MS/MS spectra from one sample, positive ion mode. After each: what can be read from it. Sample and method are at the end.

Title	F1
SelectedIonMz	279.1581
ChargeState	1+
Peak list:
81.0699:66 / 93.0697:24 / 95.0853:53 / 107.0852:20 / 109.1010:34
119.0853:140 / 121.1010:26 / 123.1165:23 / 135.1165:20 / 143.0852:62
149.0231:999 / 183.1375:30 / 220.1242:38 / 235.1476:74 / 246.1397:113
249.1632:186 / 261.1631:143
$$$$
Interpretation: Likely formula C16H22O4 ([M+H]+, ion C16H23O4+). Likely class: Benzene and substituted derivatives. Observed at 333 s.
Structure candidates for C16H22O4 [M+H]+, most likely first: Octyl hydrogen phthalate, CCCCCCCCOC(=O)c1ccccc1C(=O)O (0.25); Dibutyl phthalate, CCCCOC(=O)c1ccccc1C(=O)OCCCC (0.06); Diisobutyl phthalate, CC(C)COC(=O)c1ccccc1C(=O)OCC(C)C (0.05); other (0.64)
Peaks: 149.0231 = C8H5O3+; 143.0852 = C11H11+; 119.0853 = C9H11+; 95.0853 = C7H11+; 81.0699 = C6H9+

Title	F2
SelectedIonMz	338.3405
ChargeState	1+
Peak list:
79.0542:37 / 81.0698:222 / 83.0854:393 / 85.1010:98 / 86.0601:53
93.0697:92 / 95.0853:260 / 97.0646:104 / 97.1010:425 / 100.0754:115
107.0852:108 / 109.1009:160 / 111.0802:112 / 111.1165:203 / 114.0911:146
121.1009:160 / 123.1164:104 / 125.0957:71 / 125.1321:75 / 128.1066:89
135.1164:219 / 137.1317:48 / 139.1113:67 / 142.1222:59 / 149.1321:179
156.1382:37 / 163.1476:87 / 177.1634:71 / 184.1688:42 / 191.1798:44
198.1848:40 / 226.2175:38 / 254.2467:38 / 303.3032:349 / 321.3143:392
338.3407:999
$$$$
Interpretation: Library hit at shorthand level: FA 22:1 amide | C22H43NO | [M+H]+. Compound class: fatty acid amide. Observed at 439 s.
Peaks: 338.3407 = C22H44NO+ (precursor); 321.3143 = C22H41O+ (loss of NH3); 303.3032 = C22H39+ (loss of H2O + NH3); 254.2467 = C16H32NO+ (loss of C6H12); 198.1848 = C12H24NO+; 184.1688 = C11H22NO+; 177.1634 = C13H21+; 163.1476 = C12H19+; 156.1382 = C9H18NO+; 149.1321 = C11H17+; 142.1222 = C8H16NO+; 139.1113 = C9H15O+; 137.1317 = C10H17+; 135.1164 = C10H15+; 128.1066 = C7H14NO+; 125.1321 = C9H17+; 125.0957 = C8H13O+; 123.1164 = C9H15+; 121.1009 = C9H13+; 114.0911 = C6H12NO+; 111.1165 = C8H15+; 111.0802 = C7H11O+; 109.1009 = C8H13+; 107.0852 = C8H11+; 100.0754 = C5H10NO+; 97.1010 = C7H13+; 97.0646 = C6H9O+; 95.0853 = C7H11+; 93.0697 = C7H9+; 86.0601 = C4H8NO+; 85.1010 = C6H13+; 83.0854 = C6H11+; 81.0698 = C6H9+

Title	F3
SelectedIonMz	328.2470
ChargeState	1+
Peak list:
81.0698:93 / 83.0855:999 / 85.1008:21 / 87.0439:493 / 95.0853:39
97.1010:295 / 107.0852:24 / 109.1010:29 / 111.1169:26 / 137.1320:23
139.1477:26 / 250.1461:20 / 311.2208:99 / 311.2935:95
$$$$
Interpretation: Composition C18H34NO4+; not identified further. Observed at 386 s.
Peaks: 311.2208 = C18H31O4+ (loss of NH3); 97.1010 = C7H13+; 87.0439 = C4H7O2+; 83.0855 = C6H11+; 81.0698 = C6H9+

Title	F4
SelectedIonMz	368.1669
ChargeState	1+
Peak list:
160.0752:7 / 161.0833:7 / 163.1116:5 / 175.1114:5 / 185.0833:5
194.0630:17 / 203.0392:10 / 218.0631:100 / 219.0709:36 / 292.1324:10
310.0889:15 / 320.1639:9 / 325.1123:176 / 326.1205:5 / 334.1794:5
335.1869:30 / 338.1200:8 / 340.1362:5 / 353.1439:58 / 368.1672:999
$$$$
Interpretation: Likely formula C22H25NO2S ([M+H]+, ion C22H26NO2S+). Observed at 337 s.
Peaks: 368.1672 = C22H26NO2S+ (precursor); 353.1439 = C21H23NO2S+•; 338.1200 = C20H20NO2S+ (loss of C2H6); 335.1869 = C22H25NO2+•; 325.1123 = C19H19NO2S+•; 320.1639 = C21H22NO2+ (loss of CH4S); 310.0889 = C18H16NO2S+ (loss of C4H10); 292.1324 = C19H18NO2+ (loss of C3H8S); 219.0709 = C12H13NOS+•; 218.0631 = C12H12NOS+; 194.0630 = C10H12NOS+

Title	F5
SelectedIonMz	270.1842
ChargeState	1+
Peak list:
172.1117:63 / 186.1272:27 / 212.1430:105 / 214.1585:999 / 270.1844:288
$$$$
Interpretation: Likely formula C18H23NO ([M+H]+, ion C18H24NO+). Likely class: Indoles and derivatives. Observed at 335 s.
Peaks: 270.1844 = C18H24NO+ (precursor); 214.1585 = C15H20N+ (loss of C3H4O); 212.1430 = C15H18N+ (loss of C3H6O); 172.1117 = C12H14N+ (loss of C6H10O)

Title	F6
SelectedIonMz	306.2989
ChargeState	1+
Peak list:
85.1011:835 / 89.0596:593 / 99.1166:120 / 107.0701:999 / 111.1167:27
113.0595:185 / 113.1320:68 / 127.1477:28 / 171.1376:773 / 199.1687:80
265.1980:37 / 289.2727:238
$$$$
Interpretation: Likely formula C17H36O3 ([M+NH4]+, ion C17H40NO3+). Likely class: Organooxygen compounds. Observed at 351 s.
Structure candidates for C17H36O3 [M+NH4]+, most likely first: 2-(2-tridecoxyethoxy)ethanol, CCCCCCCCCCCCCOCCOCCO (0.16); 2-[2-(11-methyldodecoxy)ethoxy]ethanol, CC(C)CCCCCCCCCCOCCOCCO (0.08); CCC(C)CCCCCCCCCOCCOCCO (in silico) (0.03); other (0.73)
Peaks: 289.2727 = C17H37O3+ (loss of NH3); 113.1320 = C8H17+; 107.0701 = C4H11O3+; 99.1166 = C7H15+; 85.1011 = C6H13+

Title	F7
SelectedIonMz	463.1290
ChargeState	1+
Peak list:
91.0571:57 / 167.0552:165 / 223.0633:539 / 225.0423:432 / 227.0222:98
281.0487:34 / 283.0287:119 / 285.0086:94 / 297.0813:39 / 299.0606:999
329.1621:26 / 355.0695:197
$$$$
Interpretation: Composition C23H22F3N2O3S+; not identified further. Observed at 371 s.
Peaks: 283.0287 = C15H9NO3S+•; 91.0571 = C4H11S+

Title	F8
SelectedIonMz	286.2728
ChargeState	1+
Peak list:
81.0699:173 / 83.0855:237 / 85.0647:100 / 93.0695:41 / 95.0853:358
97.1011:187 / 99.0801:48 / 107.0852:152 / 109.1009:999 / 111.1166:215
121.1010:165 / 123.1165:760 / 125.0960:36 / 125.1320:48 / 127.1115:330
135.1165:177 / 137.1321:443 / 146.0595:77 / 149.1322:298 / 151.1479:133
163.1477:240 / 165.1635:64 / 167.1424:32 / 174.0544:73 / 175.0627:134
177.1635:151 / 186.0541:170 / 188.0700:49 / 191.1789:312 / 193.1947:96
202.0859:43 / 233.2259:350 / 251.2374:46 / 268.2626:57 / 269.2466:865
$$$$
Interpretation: Likely formula C17H32O2 ([M+NH4]+, ion C17H36NO2+). Observed at 325 s.
Peaks: 269.2466 = C17H33O2+ (loss of NH3); 268.2626 = C17H34NO+ (loss of H2O); 251.2374 = C17H31O+ (loss of H2O + NH3); 233.2259 = C17H29+ (loss of 2 H2O + NH3); 193.1947 = C14H25+ (loss of C3H11NO2); 191.1789 = C14H23+ (loss of C3H13NO2); 151.1479 = C11H19+; 149.1322 = C11H17+; 137.1321 = C10H17+; 135.1165 = C10H15+; 127.1115 = C8H15O+; 125.1320 = C9H17+; 123.1165 = C9H15+; 121.1010 = C9H13+; 111.1166 = C8H15+; 109.1009 = C8H13+; 107.0852 = C8H11+; 99.0801 = C6H11O+; 97.1011 = C7H13+; 95.0853 = C7H11+; 93.0695 = C7H9+; 85.0647 = C5H9O+; 83.0855 = C6H11+; 81.0699 = C6H9+

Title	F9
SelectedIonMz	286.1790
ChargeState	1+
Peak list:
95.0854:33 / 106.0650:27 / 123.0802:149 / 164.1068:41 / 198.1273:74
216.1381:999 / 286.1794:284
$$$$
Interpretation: Ion formula probably C18H24NO2+. Observed at 335 s.
Peaks: 286.1794 = C18H24NO2+ (precursor); 216.1381 = C14H18NO+ (loss of C4H6O); 198.1273 = C14H16N+ (loss of C4H8O2); 164.1068 = C10H14NO+; 123.0802 = C8H11O+

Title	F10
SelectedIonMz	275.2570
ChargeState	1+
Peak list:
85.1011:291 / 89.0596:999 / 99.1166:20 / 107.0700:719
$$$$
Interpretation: Composition C16H35O3+; not identified further. Likely class: Organooxygen compounds. Observed at 350 s.
Peaks: 107.0700 = C4H11O3+; 85.1011 = C6H13+

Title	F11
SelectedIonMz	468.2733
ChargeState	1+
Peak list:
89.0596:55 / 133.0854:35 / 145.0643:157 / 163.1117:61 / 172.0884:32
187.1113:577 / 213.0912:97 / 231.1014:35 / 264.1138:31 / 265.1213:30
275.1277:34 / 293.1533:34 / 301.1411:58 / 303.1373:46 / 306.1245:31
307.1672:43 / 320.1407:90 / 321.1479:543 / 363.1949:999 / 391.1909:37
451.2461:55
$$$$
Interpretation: Likely formula C28H34O5 ([M+NH4]+, ion C28H38NO5+). Observed at 336 s.
Peaks: 451.2461 = C28H35O5+ (loss of NH3); 363.1949 = C24H27O3+; 321.1479 = C21H21O3+; 307.1672 = C21H23O2+; 213.0912 = C14H13O2+; 187.1113 = C13H15O+; 163.1117 = C11H15O+; 145.0643 = C10H9O+

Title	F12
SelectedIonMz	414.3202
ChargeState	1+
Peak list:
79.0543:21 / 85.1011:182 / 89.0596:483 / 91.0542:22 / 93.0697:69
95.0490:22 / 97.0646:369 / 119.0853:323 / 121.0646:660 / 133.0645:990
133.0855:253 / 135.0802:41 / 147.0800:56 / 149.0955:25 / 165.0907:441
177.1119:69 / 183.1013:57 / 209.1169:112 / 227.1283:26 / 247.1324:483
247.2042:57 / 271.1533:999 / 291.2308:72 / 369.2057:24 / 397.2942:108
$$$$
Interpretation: Composition C23H44NO5+; not identified further. Observed at 339 s.
Peaks: 397.2942 = C23H41O5+ (loss of NH3); 271.1533 = C14H23O5+; 209.1169 = C12H17O3+; 183.1013 = C10H15O3+; 165.0907 = C10H13O2+; 147.0800 = C10H11O+; 135.0802 = C9H11O+; 133.0645 = C9H9O+; 121.0646 = C8H9O+; 119.0853 = C9H11+; 97.0646 = C6H9O+; 93.0697 = C7H9+; 85.1011 = C6H13+

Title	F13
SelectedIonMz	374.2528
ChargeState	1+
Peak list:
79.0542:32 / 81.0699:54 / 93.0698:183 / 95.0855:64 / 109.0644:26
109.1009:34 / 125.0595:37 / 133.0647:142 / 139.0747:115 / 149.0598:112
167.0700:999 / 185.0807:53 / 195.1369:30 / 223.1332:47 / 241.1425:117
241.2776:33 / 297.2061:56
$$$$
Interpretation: Likely formula C19H32O6 ([M+NH4]+, ion C19H36NO6+). Observed at 342 s.
Peaks: 297.2061 = C17H29O4+ (loss of C2H7NO2); 241.1425 = C13H21O4+; 185.0807 = C9H13O4+; 167.0700 = C9H11O3+; 149.0598 = C9H9O2+; 139.0747 = C8H11O2+; 133.0647 = C9H9O+; 95.0855 = C7H11+; 93.0698 = C7H9+; 81.0699 = C6H9+

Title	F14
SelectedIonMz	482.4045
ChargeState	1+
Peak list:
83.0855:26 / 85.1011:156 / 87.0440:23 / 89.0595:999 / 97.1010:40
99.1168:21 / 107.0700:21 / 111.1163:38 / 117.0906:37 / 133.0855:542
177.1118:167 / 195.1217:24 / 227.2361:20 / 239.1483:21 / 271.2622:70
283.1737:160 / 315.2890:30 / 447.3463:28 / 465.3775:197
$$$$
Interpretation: Likely formula C25H52O7 ([M+NH4]+, ion C25H56NO7+). Likely class: Organooxygen compounds. Observed at 367 s.
Structure candidates for C25H52O7 [M+NH4]+, most likely first: CCCCCCCCCCCCCOCCOCCOCCOCCOCCOCCO (0.30); CC(C)CCCCCCCCCCOCCOCCOCCOCCOCCOCCO (0.09); other (0.61)
Peaks: 465.3775 = C25H53O7+ (loss of NH3); 283.1737 = C12H27O7+; 97.1010 = C7H13+; 85.1011 = C6H13+

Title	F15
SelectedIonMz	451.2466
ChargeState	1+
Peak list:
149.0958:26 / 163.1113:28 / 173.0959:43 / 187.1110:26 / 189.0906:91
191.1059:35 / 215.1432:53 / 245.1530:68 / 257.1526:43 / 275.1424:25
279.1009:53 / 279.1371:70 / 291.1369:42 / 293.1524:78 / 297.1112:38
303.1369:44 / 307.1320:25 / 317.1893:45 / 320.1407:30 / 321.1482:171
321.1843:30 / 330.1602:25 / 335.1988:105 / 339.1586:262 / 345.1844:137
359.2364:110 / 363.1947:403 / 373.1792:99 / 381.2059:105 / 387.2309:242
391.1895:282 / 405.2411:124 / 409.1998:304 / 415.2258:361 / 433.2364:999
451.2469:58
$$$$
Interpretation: Composition C28H35O5+; not identified further. Observed at 351 s.
Peaks: 451.2469 = C28H35O5+ (precursor); 433.2364 = C28H33O4+ (loss of H2O); 415.2258 = C28H31O3+ (loss of 2 H2O); 409.1998 = C25H29O5+ (loss of C3H6); 405.2411 = C27H33O3+ (loss of CH2O2); 391.1895 = C25H27O4+ (loss of C3H8O); 387.2309 = C27H31O2+ (loss of CH2O2 + H2O); 381.2059 = C24H29O4+ (loss of C4H6O); 373.1792 = C25H25O3+ (loss of C3H10O2); 363.1947 = C24H27O3+ (loss of C4H8O2); 359.2364 = C26H31O+ (loss of C2H4O4); 345.1844 = C24H25O2+; 339.1586 = C21H23O4+; 335.1988 = C23H27O2+; 321.1482 = C21H21O3+; 317.1893 = C23H25O+; 303.1369 = C21H19O2+; 293.1524 = C20H21O2+; 291.1369 = C20H19O2+; 279.1371 = C19H19O2+; 279.1009 = C18H15O3+; 257.1526 = C17H21O2+; 245.1530 = C16H21O2+; 215.1432 = C15H19O+; 189.0906 = C12H13O2+; 173.0959 = C12H13O+

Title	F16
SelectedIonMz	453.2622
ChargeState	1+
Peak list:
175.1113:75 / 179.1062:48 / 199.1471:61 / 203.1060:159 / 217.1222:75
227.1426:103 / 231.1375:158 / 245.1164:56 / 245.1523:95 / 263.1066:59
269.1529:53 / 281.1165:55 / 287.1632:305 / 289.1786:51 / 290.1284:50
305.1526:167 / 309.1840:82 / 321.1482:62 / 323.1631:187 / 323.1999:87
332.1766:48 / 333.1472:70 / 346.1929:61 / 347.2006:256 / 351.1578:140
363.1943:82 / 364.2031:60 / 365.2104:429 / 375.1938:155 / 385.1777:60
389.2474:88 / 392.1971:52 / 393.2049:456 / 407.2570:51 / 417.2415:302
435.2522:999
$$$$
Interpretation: Composition C28H37O5+; not identified further. Observed at 331 s.
Peaks: 435.2522 = C28H35O4+ (loss of H2O); 417.2415 = C28H33O3+ (loss of 2 H2O); 407.2570 = C27H35O3+ (loss of CH2O2); 393.2049 = C25H29O4+ (loss of C3H8O); 389.2474 = C27H33O2+ (loss of CH2O2 + H2O); 375.1938 = C25H27O3+ (loss of C3H10O2); 365.2104 = C24H29O3+ (loss of C4H8O2); 363.1943 = C24H27O3+ (loss of C4H10O2); 351.1578 = C22H23O4+; 347.2006 = C24H27O2+; 323.1999 = C22H27O2+; 323.1631 = C21H23O3+; 321.1482 = C21H21O3+; 309.1840 = C21H25O2+; 305.1526 = C21H21O2+; 289.1786 = C18H25O3+; 287.1632 = C18H23O3+; 281.1165 = C18H17O3+; 269.1529 = C18H21O2+; 263.1066 = C18H15O2+; 245.1523 = C16H21O2+; 245.1164 = C15H17O3+; 231.1375 = C15H19O2+; 227.1426 = C16H19O+; 217.1222 = C14H17O2+; 203.1060 = C13H15O2+; 199.1471 = C15H19+; 179.1062 = C11H15O2+; 175.1113 = C12H15O+

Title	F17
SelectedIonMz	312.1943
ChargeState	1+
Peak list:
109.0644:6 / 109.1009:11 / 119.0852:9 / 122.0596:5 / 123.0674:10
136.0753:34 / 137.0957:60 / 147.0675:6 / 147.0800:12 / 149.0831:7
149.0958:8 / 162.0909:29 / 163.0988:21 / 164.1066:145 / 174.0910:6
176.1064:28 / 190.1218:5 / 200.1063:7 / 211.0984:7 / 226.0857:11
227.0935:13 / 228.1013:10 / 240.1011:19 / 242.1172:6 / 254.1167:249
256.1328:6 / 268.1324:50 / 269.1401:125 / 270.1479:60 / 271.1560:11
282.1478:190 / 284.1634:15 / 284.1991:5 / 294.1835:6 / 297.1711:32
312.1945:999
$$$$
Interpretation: Likely formula C20H25NO2 ([M+H]+, ion C20H26NO2+). Observed at 327 s.
Structure candidates for C20H25NO2 [M+H]+, most likely first: CC1=CC(=O)C(C(C)C)=CC1=Nc1cc(C(C)C)c(O)cc1C (0.41); other (0.59)
Peaks: 312.1945 = C20H26NO2+ (precursor); 297.1711 = C19H23NO2+•; 284.1634 = C18H22NO2+ (loss of C2H4); 282.1478 = C18H20NO2+ (loss of C2H6); 270.1479 = C17H20NO2+ (loss of C3H6); 269.1401 = C17H19NO2+•; 268.1324 = C17H18NO2+ (loss of C3H8); 254.1167 = C16H16NO2+ (loss of C4H10); 240.1011 = C15H14NO2+ (loss of C5H12); 226.0857 = C14H12NO2+ (loss of C6H14); 176.1064 = C11H14NO+; 164.1066 = C10H14NO+; 162.0909 = C10H12NO+; 147.0800 = C10H11O+; 137.0957 = C9H13O+; 136.0753 = C8H10NO+; 109.1009 = C8H13+

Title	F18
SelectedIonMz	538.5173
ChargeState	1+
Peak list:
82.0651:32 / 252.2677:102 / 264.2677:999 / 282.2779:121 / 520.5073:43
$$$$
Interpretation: Head-group and chain ions give ceramide: Cer 18:1;O2/16:0, C34H67NO3, [M+H]+. Observed at 511 s.
Peaks: 520.5073 = C34H66NO2+ (loss of H2O); 282.2779 = C18H36NO+; 264.2677 = C18H34N+; 252.2677 = C17H34N+

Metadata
Organism: Homo sapiens
MS platform: Q Exactive
Study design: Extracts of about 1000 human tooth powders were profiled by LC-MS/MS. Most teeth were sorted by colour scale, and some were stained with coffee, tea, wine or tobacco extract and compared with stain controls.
Material: tooth powder
Extract: methanol-water (1:1)
Method: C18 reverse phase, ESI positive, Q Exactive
Clinical group: no disease reported
Data set: phase2 1000 teeth
MassIVE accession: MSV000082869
